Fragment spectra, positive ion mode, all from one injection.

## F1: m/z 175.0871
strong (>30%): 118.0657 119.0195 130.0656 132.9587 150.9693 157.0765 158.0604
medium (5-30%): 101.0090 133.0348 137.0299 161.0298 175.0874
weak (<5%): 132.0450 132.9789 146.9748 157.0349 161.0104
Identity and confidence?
Ion formula C10H11N2O+; adduct and structure open. May be an in-source fragment. Estimated probability 0.93. RT = 184 s

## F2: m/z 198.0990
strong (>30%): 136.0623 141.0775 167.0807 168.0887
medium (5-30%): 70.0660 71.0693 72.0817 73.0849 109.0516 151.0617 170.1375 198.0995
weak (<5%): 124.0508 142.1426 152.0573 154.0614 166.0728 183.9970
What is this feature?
Assigned ions: 168.0887 C6H10N5O+, 141.0775 C5H9N4O+, 136.0623 C5H6N5+, 70.0660 C4H8N+. C7H12N5O2+; most likely C7H11N5O2 as [M+H]+. No structure assigned. Estimated probability 0.75. RT = 190 s

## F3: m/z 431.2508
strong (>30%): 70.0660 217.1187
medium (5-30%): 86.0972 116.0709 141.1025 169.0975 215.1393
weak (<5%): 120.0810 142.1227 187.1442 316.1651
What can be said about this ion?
C19H35N4O7+; most likely C19H34N4O7 as [M+H]+. No structure assigned. Class: Polypeptides. Estimated probability 0.98. RT = 195 s.
Chance of each structure for C19H34N4O7 [M+H]+: 0.20 CCC(C)C(N)C(=O)NC(C(=O)N1CCCC1C(=O)NC(C(=O)O)C(C)O)C(C)O (in silico); 0.80 other

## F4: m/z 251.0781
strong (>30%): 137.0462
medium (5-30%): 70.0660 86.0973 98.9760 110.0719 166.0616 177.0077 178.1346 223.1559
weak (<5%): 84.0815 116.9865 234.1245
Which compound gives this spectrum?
Assigned ions: 166.0616 C7H8N3O2+, 137.0462 C5H5N4O+, 110.0719 C5H8N3+, 70.0660 C4H8N+. C10H11N4O4+; most likely C10H10N4O4 as [M+H]+. No structure assigned. Estimated probability 0.95. RT = 200 s.
Chance of each structure: 0.10 Inosine, O=c1nc[nH]c2c1ncn2C1OC(CO)C(O)C1O as [M+H-H2O]+; 0.06 O=c1[nH]cnc2c1ncn2C1C=C(O)C(CO)O1 as [M+H]+ (in silico); 0.06 O=c1[nH]cnc2c1ncn2C1OC(CO)C2OC21 as [M+H]+; 0.04 OCC1C=C(O)C(n2cnc3c(O)ncnc32)O1 as [M+H]+ (in silico); 0.74 other

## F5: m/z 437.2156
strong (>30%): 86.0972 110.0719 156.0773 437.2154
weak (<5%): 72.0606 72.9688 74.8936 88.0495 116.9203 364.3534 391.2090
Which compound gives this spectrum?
Assigned ions: 156.0773 C6H10N3O2+, 110.0719 C5H8N3+, 86.0972 C5H12N+. Ion formula C19H29N6O6+; adduct and structure open. Estimated probability 0.96. RT = 204 s

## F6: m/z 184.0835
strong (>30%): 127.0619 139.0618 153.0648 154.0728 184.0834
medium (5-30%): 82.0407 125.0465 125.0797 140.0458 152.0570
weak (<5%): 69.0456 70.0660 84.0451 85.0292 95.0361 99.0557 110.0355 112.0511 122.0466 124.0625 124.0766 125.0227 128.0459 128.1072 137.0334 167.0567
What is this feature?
Fragments: 154.0728 C5H8N5O+, 152.0570 C5H6N5O+, 140.0458 C5H6N3O2+, 139.0618 C5H7N4O+, 127.0619 C4H7N4O+, 82.0407 C3H4N3+. C6H10N5O2+; most likely C6H9N5O2 as [M+H]+. No structure assigned. Estimated probability 0.75. RT = 214 s

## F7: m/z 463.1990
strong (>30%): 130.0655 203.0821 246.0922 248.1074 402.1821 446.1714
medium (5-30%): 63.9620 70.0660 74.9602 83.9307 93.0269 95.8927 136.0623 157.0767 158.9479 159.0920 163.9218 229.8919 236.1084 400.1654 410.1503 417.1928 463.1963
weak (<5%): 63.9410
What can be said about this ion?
Peaks explained: 446.1714 C25H24N3O5+, 248.1074 C17H14NO+, 246.0922 C17H12NO+, 203.0821 C11H11N2O2+. Ion formula C25H27N4O5+; adduct and structure open. Estimated probability 0.99. RT = 224 s

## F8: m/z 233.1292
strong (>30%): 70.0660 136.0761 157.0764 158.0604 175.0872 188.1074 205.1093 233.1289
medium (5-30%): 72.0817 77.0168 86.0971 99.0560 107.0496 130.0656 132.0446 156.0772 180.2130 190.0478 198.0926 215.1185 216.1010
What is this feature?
Fragments: 188.1074 C12H14NO+, 175.0872 C10H11N2O+, 158.0604 C10H8NO+, 157.0764 C10H9N2+, 136.0761 C8H10NO+, 70.0660 C4H8N+. Ion formula C13H17N2O2+; adduct and structure open. Estimated probability 0.99. RT = 231 s

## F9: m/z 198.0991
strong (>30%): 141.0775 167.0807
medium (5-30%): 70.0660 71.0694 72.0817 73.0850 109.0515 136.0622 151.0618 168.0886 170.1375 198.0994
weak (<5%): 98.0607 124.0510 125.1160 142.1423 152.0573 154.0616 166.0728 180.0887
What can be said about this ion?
Peaks explained: 168.0886 C6H10N5O+, 141.0775 C5H9N4O+. C7H12N5O2+; most likely C7H11N5O2 as [M+H]+. No structure assigned. Estimated probability 0.75. RT = 232 s

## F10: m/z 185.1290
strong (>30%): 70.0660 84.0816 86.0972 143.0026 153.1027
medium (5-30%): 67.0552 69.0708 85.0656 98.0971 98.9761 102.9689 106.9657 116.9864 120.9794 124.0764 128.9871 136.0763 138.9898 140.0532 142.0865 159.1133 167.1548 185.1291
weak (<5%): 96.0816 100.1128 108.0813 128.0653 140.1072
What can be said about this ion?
Fragments: 153.1027 C8H13N2O+, 84.0816 C5H10N+, 70.0660 C4H8N+. Ion formula C9H17N2O2+; adduct and structure open. Estimated probability 0.99. RT = 236 s

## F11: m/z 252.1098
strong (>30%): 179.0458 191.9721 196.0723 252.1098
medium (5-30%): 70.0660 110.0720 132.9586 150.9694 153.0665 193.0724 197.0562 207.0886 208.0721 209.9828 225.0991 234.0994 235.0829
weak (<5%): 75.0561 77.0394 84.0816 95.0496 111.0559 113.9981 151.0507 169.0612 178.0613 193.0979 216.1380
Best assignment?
Main product ions: 208.0721 C9H10N3O3+, 196.0723 C8H10N3O3+, 179.0458 C8H7N2O3+. Ion formula C10H14N5O3+; adduct and structure open. Estimated probability 0.94. RT = 239 s

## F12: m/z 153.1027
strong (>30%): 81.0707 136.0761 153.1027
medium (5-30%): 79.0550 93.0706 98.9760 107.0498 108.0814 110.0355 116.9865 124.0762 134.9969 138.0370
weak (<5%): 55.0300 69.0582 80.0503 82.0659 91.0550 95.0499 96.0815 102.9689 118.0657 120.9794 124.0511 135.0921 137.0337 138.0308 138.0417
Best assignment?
Main product ions: 136.0761 C8H10NO+, 108.0814 C7H10N+, 107.0498 C7H7O+, 81.0707 C6H9+. Ion formula C8H13N2O+; adduct and structure open. May be an in-source fragment. Estimated probability 0.96. RT = 243 s

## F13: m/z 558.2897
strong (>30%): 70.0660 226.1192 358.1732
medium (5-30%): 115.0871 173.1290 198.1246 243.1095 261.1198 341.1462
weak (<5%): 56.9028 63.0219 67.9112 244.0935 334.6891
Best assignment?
Main product ions: 358.1732 C14H24N5O6+, 226.1192 C10H16N3O3+, 115.0871 C5H11N2O+, 70.0660 C4H8N+. C23H40N7O9+; most likely C23H39N7O9 as [M+H]+. No structure assigned. Estimated probability 0.99. RT = 249 s.
Chance of each structure for C23H39N7O9 [M+H]+: 0.06 CC(C)CC(NC(=O)C(N)CO)C(=O)N1CCCC1C(=O)NC(CCC(N)=O)C(=O)NC(CC(N)=O)C(=O)O; 0.06 CCC(C)C(NC(=O)C(N)CO)C(=O)N1CCCC1C(=O)NC(CCC(N)=O)C(=O)NC(CC(N)=O)C(=O)O (in silico); 0.88 other

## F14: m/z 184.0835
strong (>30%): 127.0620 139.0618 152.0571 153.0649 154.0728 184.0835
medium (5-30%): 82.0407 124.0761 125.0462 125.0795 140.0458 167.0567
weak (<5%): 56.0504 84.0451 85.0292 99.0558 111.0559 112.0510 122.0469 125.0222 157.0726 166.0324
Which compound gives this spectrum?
Peaks explained: 154.0728 C5H8N5O+, 152.0571 C5H6N5O+, 127.0620 C4H7N4O+. C6H10N5O2+; most likely C6H9N5O2 as [M+H]+. No structure assigned. Estimated probability 0.75. RT = 252 s

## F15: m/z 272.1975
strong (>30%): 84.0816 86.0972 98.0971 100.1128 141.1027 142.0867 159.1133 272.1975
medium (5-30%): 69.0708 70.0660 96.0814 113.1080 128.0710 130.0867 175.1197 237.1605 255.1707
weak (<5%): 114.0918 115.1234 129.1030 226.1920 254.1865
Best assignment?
Fragments: 159.1133 C7H15N2O2+, 142.0867 C7H12NO2+, 86.0972 C5H12N+, 84.0816 C5H10N+. C13H26N3O3+; most likely C13H25N3O3 as [M+H]+. No structure assigned. Class: Carboxylic acids and derivatives. Estimated probability 0.73. RT = 260 s

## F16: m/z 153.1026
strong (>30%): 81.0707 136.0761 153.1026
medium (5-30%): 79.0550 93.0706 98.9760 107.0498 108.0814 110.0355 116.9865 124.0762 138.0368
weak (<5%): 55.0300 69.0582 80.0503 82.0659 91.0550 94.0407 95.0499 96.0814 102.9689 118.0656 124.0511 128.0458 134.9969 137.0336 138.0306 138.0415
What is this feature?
Peaks explained: 136.0761 C8H10NO+, 81.0707 C6H9+. Ion formula C8H13N2O+; adduct and structure open. May be an in-source fragment. Estimated probability 0.96. RT = 265 s

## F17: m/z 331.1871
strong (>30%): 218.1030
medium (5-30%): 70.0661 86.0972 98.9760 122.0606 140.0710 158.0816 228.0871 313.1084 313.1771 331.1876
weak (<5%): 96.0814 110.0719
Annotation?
Peaks explained: 218.1030 C9H16NO5+, 140.0710 C7H10NO2+, 86.0972 C5H12N+. C15H27N2O6+; most likely C15H26N2O6 as [M+H]+. No structure assigned. Class: Carboxylic acids and derivatives. Estimated probability 0.96. RT = 272 s

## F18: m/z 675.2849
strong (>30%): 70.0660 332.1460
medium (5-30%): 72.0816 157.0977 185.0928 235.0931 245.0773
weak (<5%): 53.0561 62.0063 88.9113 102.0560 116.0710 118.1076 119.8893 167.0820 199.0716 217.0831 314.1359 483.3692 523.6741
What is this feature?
Fragments: 332.1460 C13H22N3O7+, 245.0773 C9H13N2O6+, 185.0928 C8H13N2O3+, 70.0660 C4H8N+. Ion formula C27H43N6O14+; adduct and structure open. Estimated probability 0.92. RT = 279 s

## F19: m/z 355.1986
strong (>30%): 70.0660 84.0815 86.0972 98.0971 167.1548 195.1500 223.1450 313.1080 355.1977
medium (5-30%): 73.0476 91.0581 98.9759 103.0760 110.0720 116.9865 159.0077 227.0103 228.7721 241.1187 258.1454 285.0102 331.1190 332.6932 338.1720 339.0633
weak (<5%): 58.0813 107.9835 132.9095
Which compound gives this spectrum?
Peaks explained: 223.1450 C12H19N2O2+, 195.1500 C11H19N2O+, 167.1548 C10H19N2+, 70.0660 C4H8N+. C16H27N4O5+; most likely C16H26N4O5 as [M+H]+. No structure assigned. Estimated probability 0.93. RT = 282 s

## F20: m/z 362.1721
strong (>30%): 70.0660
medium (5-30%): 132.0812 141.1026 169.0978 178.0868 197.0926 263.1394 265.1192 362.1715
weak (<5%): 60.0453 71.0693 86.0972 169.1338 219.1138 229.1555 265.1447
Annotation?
Assigned ions: 265.1192 C13H17N2O4+, 197.0926 C9H13N2O3+, 178.0868 C10H12NO2+, 169.0978 C8H13N2O2+, 141.1026 C7H13N2O+, 70.0660 C4H8N+. C18H24N3O5+; most likely C18H23N3O5 as [M+H]+. No structure assigned. Estimated probability 0.94. RT = 282 s

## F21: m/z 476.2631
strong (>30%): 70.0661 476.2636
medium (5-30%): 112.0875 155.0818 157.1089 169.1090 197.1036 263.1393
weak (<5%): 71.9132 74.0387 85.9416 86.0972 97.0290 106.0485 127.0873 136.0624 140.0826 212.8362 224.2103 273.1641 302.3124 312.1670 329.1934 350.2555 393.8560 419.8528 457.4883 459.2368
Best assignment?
Assigned ions: 169.1090 C7H13N4O+, 70.0661 C4H8N+. C22H34N7O5+; most likely C22H33N7O5 as [M+H]+. No structure assigned. Class: Polypeptides. Estimated probability 0.98. RT = 291 s.
Chance of each structure for C22H33N7O5 [M+H]+: 0.16 N=C(N)NCCCC(N)C(=O)NCC(=O)N1CCCC1C(=O)NC(Cc1ccccc1)C(=O)O (in silico); 0.84 other

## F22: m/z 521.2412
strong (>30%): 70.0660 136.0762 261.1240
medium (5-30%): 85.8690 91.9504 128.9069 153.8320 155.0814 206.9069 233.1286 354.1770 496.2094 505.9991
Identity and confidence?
Fragments: 261.1240 C14H17N2O3+, 155.0814 C7H11N2O2+, 136.0762 C8H10NO+, 70.0660 C4H8N+. Ion formula C28H33N4O6+; adduct and structure open. Estimated probability 1.00. RT = 296 s

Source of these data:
Organism: Pseudomonas plecoglossicida
Mass spectrometer: Q Exactive
Preparation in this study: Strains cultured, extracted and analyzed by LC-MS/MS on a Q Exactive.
Strain: YNA158
Title: Tiny Earth JGI strains Batch 1
Keywords: Tiny Earth, JGI, Antibiotic Discovery
MassIVE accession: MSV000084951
